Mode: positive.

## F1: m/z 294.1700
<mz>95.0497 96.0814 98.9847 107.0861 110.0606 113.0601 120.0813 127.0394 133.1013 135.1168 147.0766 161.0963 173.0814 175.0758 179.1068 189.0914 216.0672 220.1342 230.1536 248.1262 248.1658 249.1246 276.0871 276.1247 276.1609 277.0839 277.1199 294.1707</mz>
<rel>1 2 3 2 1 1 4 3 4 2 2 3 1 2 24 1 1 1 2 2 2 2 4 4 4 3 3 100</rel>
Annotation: Ion formula C16H24NO4+; adduct and structure open. Retention 2.8 min.
Peaks: m/z 294.1707 precursor; m/z 276.1609 C16H22NO3+; m/z 248.1658 C15H22NO2+; m/z 230.1536 C15H20NO+; m/z 220.1342 C13H18NO2+; m/z 189.0914 C12H13O2+; m/z 179.1068 C11H15O2+; m/z 175.0758 C11H11O2+; m/z 173.0814 C8H13O4+; m/z 161.0963 C11H13O+; m/z 135.1168 C10H15+; m/z 133.1013 C10H13+; m/z 127.0394 C6H7O3+; m/z 120.0813 C8H10N+; m/z 113.0601 C6H9O2+; m/z 110.0606 C6H8NO+; m/z 107.0861 C8H11+; m/z 96.0814 C6H10N+; m/z 95.0497 C6H7O+

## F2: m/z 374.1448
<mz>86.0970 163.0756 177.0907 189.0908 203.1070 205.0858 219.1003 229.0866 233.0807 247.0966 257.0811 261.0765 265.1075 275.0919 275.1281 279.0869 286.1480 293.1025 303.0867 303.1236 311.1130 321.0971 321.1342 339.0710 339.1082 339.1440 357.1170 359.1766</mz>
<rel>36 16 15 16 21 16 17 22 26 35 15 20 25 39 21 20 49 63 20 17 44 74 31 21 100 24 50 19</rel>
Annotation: Ion formula C16H24NO9+; adduct and structure open. Retention 2.8 min.
Peaks: m/z 339.1082 C16H19O8+; m/z 321.0971 C16H17O7+; m/z 311.1130 C15H19O7+; m/z 303.0867 C16H15O6+; m/z 293.1025 C15H17O6+; m/z 279.0869 C14H15O6+; m/z 275.0919 C15H15O5+; m/z 265.1075 C14H17O5+; m/z 261.0765 C14H13O5+; m/z 257.0811 C15H13O4+; m/z 247.0966 C14H15O4+; m/z 233.0807 C13H13O4+; m/z 229.0866 C14H13O3+; m/z 205.0858 C12H13O3+; m/z 203.1070 C13H15O2+; m/z 189.0908 C12H13O2+; m/z 177.0907 C11H13O2+; m/z 163.0756 C10H11O2+

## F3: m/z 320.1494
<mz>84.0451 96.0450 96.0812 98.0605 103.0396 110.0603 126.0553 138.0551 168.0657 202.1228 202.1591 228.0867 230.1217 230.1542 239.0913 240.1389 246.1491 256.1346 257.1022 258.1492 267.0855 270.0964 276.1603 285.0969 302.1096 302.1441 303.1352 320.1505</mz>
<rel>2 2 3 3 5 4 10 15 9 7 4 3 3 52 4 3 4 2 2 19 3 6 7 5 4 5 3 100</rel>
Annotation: Tentative composition C17H22NO5+. Retention 2.8 min.
Peaks: m/z 320.1505 precursor; m/z 276.1603 C16H22NO3+; m/z 258.1492 C16H20NO2+; m/z 256.1346 C16H18NO2+; m/z 246.1491 C15H20NO2+; m/z 240.1389 C16H18NO+; m/z 239.0913 C12H15O5+; m/z 230.1542 C15H20NO+; m/z 228.0867 C10H14NO5+; m/z 202.1591 C14H20N+; m/z 202.1228 C13H16NO+; m/z 168.0657 C8H10NO3+; m/z 138.0551 C7H8NO2+; m/z 126.0553 C6H8NO2+; m/z 110.0603 C6H8NO+; m/z 103.0396 C4H7O3+; m/z 98.0605 C5H8NO+; m/z 96.0812 C6H10N+; m/z 96.0450 C5H6NO+

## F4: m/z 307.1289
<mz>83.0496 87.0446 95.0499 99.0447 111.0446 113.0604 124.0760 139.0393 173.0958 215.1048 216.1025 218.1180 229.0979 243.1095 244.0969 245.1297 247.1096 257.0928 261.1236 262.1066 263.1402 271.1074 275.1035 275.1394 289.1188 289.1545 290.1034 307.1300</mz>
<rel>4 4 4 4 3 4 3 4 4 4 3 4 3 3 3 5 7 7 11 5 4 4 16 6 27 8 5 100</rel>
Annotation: Tentative composition C15H19N2O5+. Retention 2.9 min.
Peaks: m/z 307.1300 precursor; m/z 290.1034 C15H16NO5+; m/z 289.1188 C15H17N2O4+; m/z 275.1035 C14H15N2O4+; m/z 263.1402 C14H19N2O3+; m/z 261.1236 C14H17N2O3+; m/z 257.0928 C14H13N2O3+; m/z 245.1297 C14H17N2O2+; m/z 244.0969 C14H14NO3+; m/z 229.0979 C13H13N2O2+; m/z 218.1180 C13H16NO2+; m/z 216.1025 C13H14NO2+; m/z 173.0958 C12H13O+; m/z 139.0393 C7H7O3+; m/z 124.0760 C7H10NO+; m/z 113.0604 C6H9O2+; m/z 111.0446 C6H7O2+; m/z 99.0447 C5H7O2+; m/z 95.0499 C6H7O+; m/z 87.0446 C4H7O2+; m/z 83.0496 C5H7O+

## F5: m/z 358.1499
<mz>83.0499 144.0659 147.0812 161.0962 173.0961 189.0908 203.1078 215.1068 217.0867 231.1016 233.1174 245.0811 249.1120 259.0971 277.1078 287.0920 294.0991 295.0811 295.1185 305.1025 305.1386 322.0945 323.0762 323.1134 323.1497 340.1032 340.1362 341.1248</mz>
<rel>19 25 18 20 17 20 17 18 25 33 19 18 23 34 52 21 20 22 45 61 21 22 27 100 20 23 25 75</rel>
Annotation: Ion formula C16H24NO8+; adduct and structure open. Retention 2.9 min.
Peaks: m/z 341.1248 C16H21O8+; m/z 323.1134 C16H19O7+; m/z 305.1025 C16H17O6+; m/z 295.1185 C15H19O6+; m/z 295.0811 C14H15O7+; m/z 294.0991 C14H16NO6+; m/z 287.0920 C16H15O5+; m/z 277.1078 C15H17O5+; m/z 259.0971 C15H15O4+; m/z 249.1120 C14H17O4+; m/z 245.0811 C14H13O4+; m/z 233.1174 C14H17O3+; m/z 231.1016 C14H15O3+; m/z 217.0867 C13H13O3+; m/z 215.1068 C14H15O2+; m/z 203.1078 C13H15O2+; m/z 189.0908 C12H13O2+; m/z 173.0961 C12H13O+; m/z 161.0962 C11H13O+; m/z 147.0812 C10H11O+; m/z 83.0499 C5H7O+

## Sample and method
Source given for the study: environmental samples
Instrument: Q Exactive
Preparation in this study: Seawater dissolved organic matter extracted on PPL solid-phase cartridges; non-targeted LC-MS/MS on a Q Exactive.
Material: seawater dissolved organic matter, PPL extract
Extract: PPL solid-phase extraction
Setting: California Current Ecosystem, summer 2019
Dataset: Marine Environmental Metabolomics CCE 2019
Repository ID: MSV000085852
